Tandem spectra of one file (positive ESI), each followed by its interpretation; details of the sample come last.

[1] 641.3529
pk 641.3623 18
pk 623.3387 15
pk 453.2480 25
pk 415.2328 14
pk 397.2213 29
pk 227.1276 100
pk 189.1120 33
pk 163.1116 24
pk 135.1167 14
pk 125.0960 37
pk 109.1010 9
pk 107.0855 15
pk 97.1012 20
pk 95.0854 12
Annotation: Ion formula C33H53O12+; adduct and structure open. (p = 0.94). Observed at 370 s.
Fragment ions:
- 95.0854: C7H11+
- 97.1012: C7H13+
- 107.0855: C8H11+
- 109.1010: C8H13+
- 125.0960: C8H13O+
- 135.1167: C10H15+
- 163.1116: C11H15O+
- 189.1120: C9H17O4+
- 227.1276: C12H19O4+
- 397.2213: C21H33O7+
- 415.2328: C21H35O8+
- 453.2480: C24H37O8+

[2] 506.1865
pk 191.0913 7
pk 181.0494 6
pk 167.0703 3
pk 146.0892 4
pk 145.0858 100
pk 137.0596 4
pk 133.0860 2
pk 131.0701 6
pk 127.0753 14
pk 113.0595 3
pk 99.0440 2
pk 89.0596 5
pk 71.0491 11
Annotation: Formula only (level 4): C21H28O13, [M+NH4]+. Observed at 221 s.
Fragment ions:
- 71.0491: C4H7O+
- 89.0596: C4H9O2+
- 127.0753: C7H11O2+
- 131.0701: C6H11O3+
- 137.0596: C8H9O2+
- 145.0858: C7H13O3+
- 181.0494: C9H9O4+
- 191.0913: C8H15O5+

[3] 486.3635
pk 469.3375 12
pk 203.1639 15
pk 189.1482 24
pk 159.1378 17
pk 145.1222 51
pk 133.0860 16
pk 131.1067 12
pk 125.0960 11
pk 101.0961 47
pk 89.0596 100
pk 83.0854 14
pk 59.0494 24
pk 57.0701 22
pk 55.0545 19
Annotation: C23H52NO9+; most likely C23H48O9 as [M+NH4]+. No structure assigned. (p = 0.94). Observed at 298 s.
Chance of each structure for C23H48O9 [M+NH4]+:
- CCCCOCCOCCOCCOCCOCCOCCOCCOCCOC(C)C 11%
- CCCCOCCOCCOCCOCCOCC(O)COCCOCCOCCCC 6%
- CCCCOCCOCCOCCOCCOCCOCCOCCOCCOCCC (in silico) 3%
- other 80%
Fragment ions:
- 55.0545: C4H7+
- 57.0701: C4H9+
- 59.0494: C3H7O+
- 83.0854: C6H11+
- 89.0596: C4H9O2+
- 101.0961: C6H13O+
- 125.0960: C8H13O+
- 131.1067: C7H15O2+
- 133.0860: C6H13O3+
- 145.1222: C8H17O2+
- 159.1378: C9H19O2+
- 189.1482: C10H21O3+
- 203.1639: C11H23O3+
- 469.3375: C23H49O9+

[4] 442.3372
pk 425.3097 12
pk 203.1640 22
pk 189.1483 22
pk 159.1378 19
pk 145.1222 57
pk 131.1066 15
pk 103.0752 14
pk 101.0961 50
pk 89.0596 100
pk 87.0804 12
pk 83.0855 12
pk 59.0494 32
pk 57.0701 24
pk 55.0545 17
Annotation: C21H48NO8+; most likely C21H44O8 as [M+NH4]+. No structure assigned. (p = 0.94). Observed at 296 s.
Chance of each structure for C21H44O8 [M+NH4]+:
- CCCCOCCOCCOCCOCCOCCOCCOCCOCCC (in silico) 7%
- CCCCOCCOCCOCCOCCOCCOCCOCCOC(C)C 5%
- other 88%
Fragment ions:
- 55.0545: C4H7+
- 57.0701: C4H9+
- 59.0494: C3H7O+
- 83.0855: C6H11+
- 87.0804: C5H11O+
- 89.0596: C4H9O2+
- 101.0961: C6H13O+
- 103.0752: C5H11O2+
- 131.1066: C7H15O2+
- 145.1222: C8H17O2+
- 159.1378: C9H19O2+
- 189.1483: C10H21O3+
- 203.1640: C11H23O3+
- 425.3097: C21H45O8+

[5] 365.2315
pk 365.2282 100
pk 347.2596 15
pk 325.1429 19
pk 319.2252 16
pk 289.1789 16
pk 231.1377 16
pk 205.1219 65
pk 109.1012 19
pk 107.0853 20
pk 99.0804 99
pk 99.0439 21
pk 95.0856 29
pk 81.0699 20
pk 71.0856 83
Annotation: The ion is best explained as C21H33O5+. Observed at 384 s.
Fragment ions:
- 71.0856: C5H11+
- 81.0699: C6H9+
- 95.0856: C7H11+
- 99.0439: C5H7O2+
- 99.0804: C6H11O+
- 107.0853: C8H11+
- 109.1012: C8H13+
- 205.1219: C13H17O2+
- 231.1377: C15H19O2+
- 289.1789: C18H25O3+
- 365.2282: precursor

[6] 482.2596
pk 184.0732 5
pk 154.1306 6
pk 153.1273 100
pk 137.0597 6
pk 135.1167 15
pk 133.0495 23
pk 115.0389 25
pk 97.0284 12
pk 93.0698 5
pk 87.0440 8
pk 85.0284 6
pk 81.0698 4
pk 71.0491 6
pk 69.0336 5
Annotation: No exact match. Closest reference: a known compound, CC(O)C=CC1C(C)CC(OC2OC(COC3OCC(O)(CO)C3O)C(O)C(O)C2O)CC1(C)C ([M+NH4]+ 524.3065), shifted by -42.0470 (-C3H6). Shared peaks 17, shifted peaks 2. Formula C21H36O11, [M+NH4]+. The formula is firmer than the structure. Observed at 198 s.
Fragment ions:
- 69.0336: C4H5O+
- 81.0698: C6H9+
- 85.0284: C4H5O2+
- 87.0440: C4H7O2+
- 93.0698: C7H9+
- 97.0284: C5H5O2+
- 115.0389: C5H7O3+
- 133.0495: C5H9O4+
- 135.1167: C10H15+
- 153.1273: C10H17O+

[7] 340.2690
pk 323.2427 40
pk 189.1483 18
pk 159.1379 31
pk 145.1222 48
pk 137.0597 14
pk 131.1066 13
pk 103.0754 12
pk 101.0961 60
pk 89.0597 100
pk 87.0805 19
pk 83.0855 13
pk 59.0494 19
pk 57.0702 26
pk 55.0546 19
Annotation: C16H38NO6+; most likely C16H34O6 as [M+NH4]+. No structure assigned. Class: Organooxygen compounds. (p = 0.99). Observed at 270 s.
Fragment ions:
- 55.0546: C4H7+
- 57.0702: C4H9+
- 59.0494: C3H7O+
- 83.0855: C6H11+
- 87.0805: C5H11O+
- 89.0597: C4H9O2+
- 101.0961: C6H13O+
- 103.0754: C5H11O2+
- 131.1066: C7H15O2+
- 137.0597: C8H9O2+
- 145.1222: C8H17O2+
- 159.1379: C9H19O2+
- 323.2427: C16H35O6+

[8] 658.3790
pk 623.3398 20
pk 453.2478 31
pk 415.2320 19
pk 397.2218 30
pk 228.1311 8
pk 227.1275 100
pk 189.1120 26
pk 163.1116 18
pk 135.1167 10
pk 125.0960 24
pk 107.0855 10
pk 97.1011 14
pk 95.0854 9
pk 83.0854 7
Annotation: Ion formula C33H56NO12+; adduct and structure open. This ion alone may not settle the call. (p = 0.91). Observed at 371 s.
Fragment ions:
- 83.0854: C6H11+
- 95.0854: C7H11+
- 97.1011: C7H13+
- 107.0855: C8H11+
- 125.0960: C8H13O+
- 135.1167: C10H15+
- 163.1116: C11H15O+
- 189.1120: C9H17O4+
- 227.1275: C12H19O4+
- 397.2218: C21H33O7+
- 415.2320: C21H35O8+
- 453.2478: C24H37O8+

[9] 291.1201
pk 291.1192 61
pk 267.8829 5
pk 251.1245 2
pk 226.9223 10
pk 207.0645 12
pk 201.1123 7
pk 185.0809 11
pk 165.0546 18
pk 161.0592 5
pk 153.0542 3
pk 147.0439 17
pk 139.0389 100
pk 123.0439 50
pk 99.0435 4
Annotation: Ion formula C14H20NaO5+; adduct and structure open. This ion alone may not settle the call. (p = 0.95). Observed at 133 s.
Fragment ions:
- 99.0435: C5H7O2+
- 123.0439: C7H7O2+
- 139.0389: C7H7O3+
- 147.0439: C9H7O2+
- 161.0592: C10H9O2+
- 165.0546: C9H9O3+
- 185.0809: C9H13O4+
- 201.1123: C10H17O4+
- 207.0645: C11H11O4+
- 291.1192: precursor

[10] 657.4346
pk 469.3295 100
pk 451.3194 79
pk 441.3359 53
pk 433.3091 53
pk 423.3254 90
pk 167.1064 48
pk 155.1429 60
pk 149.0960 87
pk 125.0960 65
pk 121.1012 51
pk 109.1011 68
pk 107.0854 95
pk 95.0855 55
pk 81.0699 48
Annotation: Formula C39H60O8 ([M+H]+), rings plus double bonds: 10. No structure assigned. Observed at 473 s.
Fragment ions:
- 81.0699: C6H9+
- 95.0855: C7H11+
- 107.0854: C8H11+
- 109.1011: C8H13+
- 121.1012: C9H13+
- 125.0960: C8H13O+
- 149.0960: C10H13O+
- 155.1429: C10H19O+
- 167.1064: C10H15O2+
- 423.3254: C29H43O2+
- 433.3091: C30H41O2+
- 441.3359: C29H45O3+
- 451.3194: C30H43O3+
- 469.3295: C30H45O4+

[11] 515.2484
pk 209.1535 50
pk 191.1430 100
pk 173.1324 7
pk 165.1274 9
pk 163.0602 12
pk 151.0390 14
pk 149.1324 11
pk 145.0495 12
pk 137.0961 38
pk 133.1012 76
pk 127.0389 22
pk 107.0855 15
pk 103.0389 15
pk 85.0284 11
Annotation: Ion formula C25H39O11+; adduct and structure open. (p = 1.00). Observed at 225 s.
Fragment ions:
- 85.0284: C4H5O2+
- 103.0389: C4H7O3+
- 107.0855: C8H11+
- 127.0389: C6H7O3+
- 133.1012: C10H13+
- 137.0961: C9H13O+
- 145.0495: C6H9O4+
- 149.1324: C11H17+
- 151.0390: C8H7O3+
- 163.0602: C6H11O5+
- 165.1274: C11H17O+
- 173.1324: C13H17+
- 191.1430: C13H19O+
- 209.1535: C13H21O2+

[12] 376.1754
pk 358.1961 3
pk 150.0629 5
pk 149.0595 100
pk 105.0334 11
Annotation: [M+NH4]+ of C20H22O6: Triethylene glycol dibenzoate, O=C(OCCOCCOCCOC(=O)c1ccccc1)c1ccccc1. Class: Benzene and substituted derivatives. (p = 0.97). Observed at 361 s.
Chance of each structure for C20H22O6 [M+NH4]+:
- Triethylene glycol dibenzoate, O=C(OCCOCCOCCOC(=O)c1ccccc1)c1ccccc1 97%
- other 3%
Fragment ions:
- 105.0334: C7H5O+ benzoyl
- 149.0595: C9H9O2+

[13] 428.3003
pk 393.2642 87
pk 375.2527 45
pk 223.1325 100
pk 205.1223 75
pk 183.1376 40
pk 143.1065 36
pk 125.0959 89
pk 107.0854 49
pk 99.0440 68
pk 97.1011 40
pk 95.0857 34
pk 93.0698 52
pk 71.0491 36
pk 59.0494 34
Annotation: Ion formula probably C23H42NO6+. (p = 0.88). Observed at 324 s.
Fragment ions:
- 59.0494: C3H7O+
- 71.0491: C4H7O+
- 93.0698: C7H9+
- 95.0857: C7H11+
- 97.1011: C7H13+
- 99.0440: C5H7O2+
- 107.0854: C8H11+
- 125.0959: C8H13O+
- 143.1065: C8H15O2+
- 183.1376: C11H19O2+
- 205.1223: C13H17O2+
- 223.1325: C13H19O3+
- 375.2527: C23H35O4+
- 393.2642: C23H37O5+

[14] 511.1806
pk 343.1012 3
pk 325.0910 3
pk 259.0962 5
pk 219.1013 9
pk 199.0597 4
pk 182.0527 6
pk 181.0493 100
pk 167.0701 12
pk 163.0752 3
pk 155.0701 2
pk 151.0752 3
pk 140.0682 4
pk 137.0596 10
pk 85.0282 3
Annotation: Ion formula C24H31O12+; adduct and structure open. Class: Tannins. (p = 0.96). Observed at 201 s.
Fragment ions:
- 137.0596: C8H9O2+
- 167.0701: C9H11O3+
- 181.0493: C9H9O4+
- 199.0597: C9H11O5+
- 219.1013: C13H15O3+
- 259.0962: C15H15O4+

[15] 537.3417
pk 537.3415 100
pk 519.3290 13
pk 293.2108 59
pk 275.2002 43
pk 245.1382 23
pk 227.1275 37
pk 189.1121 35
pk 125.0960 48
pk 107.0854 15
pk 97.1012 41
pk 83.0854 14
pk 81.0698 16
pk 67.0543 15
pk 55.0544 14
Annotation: Ion formula probably C30H49O8+. This ion alone may not settle the call. (p = 0.81). Observed at 405 s.
Fragment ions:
- 55.0544: C4H7+
- 67.0543: C5H7+
- 81.0698: C6H9+
- 83.0854: C6H11+
- 97.1012: C7H13+
- 107.0854: C8H11+
- 125.0960: C8H13O+
- 189.1121: C9H17O4+
- 227.1275: C12H19O4+
- 245.1382: C12H21O5+
- 275.2002: C18H27O2+
- 293.2108: C18H29O3+
- 537.3415: precursor

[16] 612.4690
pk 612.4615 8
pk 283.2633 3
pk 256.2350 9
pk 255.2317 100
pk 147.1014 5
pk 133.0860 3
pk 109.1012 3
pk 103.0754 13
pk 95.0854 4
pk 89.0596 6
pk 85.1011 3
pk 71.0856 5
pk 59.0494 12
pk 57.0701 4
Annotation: C31H66NO10+; most likely C31H62O10 as [M+NH4]+. No structure assigned. (p = 0.96). Observed at 490 s.
Chance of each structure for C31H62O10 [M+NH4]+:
- CCCCCCCCCCCCCC(=O)OCCOCCOCCOCCOCCOCCOCCOCCOC (in silico) 20%
- other 80%
Fragment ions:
- 59.0494: C3H7O+
- 71.0856: C5H11+
- 89.0596: C4H9O2+
- 103.0754: C5H11O2+
- 147.1014: C7H15O3+
- 255.2317: C16H31O2+
- 612.4615: precursor

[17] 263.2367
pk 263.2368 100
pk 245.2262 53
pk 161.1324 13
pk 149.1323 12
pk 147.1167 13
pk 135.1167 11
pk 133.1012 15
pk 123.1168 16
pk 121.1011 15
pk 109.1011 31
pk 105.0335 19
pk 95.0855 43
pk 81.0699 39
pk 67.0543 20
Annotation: Ion formula C18H31O+; adduct and structure open. (p = 1.00). Observed at 402 s.
Fragment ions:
- 67.0543: C5H7+
- 81.0699: C6H9+
- 95.0855: C7H11+
- 109.1011: C8H13+
- 121.1011: C9H13+
- 123.1168: C9H15+
- 133.1012: C10H13+
- 135.1167: C10H15+
- 147.1167: C11H15+
- 149.1323: C11H17+
- 161.1324: C12H17+
- 245.2262: C18H29+
- 263.2368: precursor

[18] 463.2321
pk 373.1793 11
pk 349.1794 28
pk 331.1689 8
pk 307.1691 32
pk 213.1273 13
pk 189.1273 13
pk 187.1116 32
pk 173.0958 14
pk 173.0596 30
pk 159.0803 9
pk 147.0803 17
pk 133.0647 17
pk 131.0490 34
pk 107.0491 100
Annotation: C25H35O8+; most likely C25H34O8 as [M+H]+. No structure assigned. (p = 0.96). Observed at 242 s.
Chance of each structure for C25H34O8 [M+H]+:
- OCC1OC(OC(CCCCc2ccc(O)cc2)CCc2ccc(O)cc2)C(O)C(O)C1O 10%
- other 90%
Fragment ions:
- 107.0491: C7H7O+
- 131.0490: C9H7O+
- 133.0647: C9H9O+
- 147.0803: C10H11O+
- 159.0803: C11H11O+
- 173.0596: C11H9O2+
- 173.0958: C12H13O+
- 187.1116: C13H15O+
- 189.1273: C13H17O+
- 213.1273: C15H17O+
- 331.1689: C23H23O2+
- 349.1794: C23H25O3+
- 373.1793: C25H25O3+

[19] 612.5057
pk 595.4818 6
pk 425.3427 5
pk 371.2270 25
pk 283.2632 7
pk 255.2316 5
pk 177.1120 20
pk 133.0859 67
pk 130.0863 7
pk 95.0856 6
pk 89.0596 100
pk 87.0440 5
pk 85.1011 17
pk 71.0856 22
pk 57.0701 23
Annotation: C32H70NO9+; most likely C32H66O9 as [M+NH4]+. No structure assigned. (p = 0.92). Observed at 520 s.
Chance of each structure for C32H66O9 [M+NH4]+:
- CCCCCCCCCCCCCCCCOCCOCCOCCOCCOCCOCCOCCOCCO 43%
- other 57%
Fragment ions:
- 57.0701: C4H9+
- 71.0856: C5H11+
- 85.1011: C6H13+
- 87.0440: C4H7O2+
- 95.0856: C7H11+
- 255.2316: C16H31O2+
- 283.2632: C18H35O2+
- 371.2270: C16H35O9+

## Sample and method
Source given for the study: built environment
Acquired on: Q Exactive
Preparation in this study: Cotton swabs moistened with 50% ethanol; extracted in ethanol-water (1:1); C18 reverse phase LC, positive ESI, Q Exactive Plus; sulfadimethoxine internal standard.
This injection: setting: office building; material: cloth surface swab; extract: 50% ethanol; method: C18 positive ESI Q Exactive Plus; surface location: couch
Title: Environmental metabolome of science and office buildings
Keywords: built environment
MassIVE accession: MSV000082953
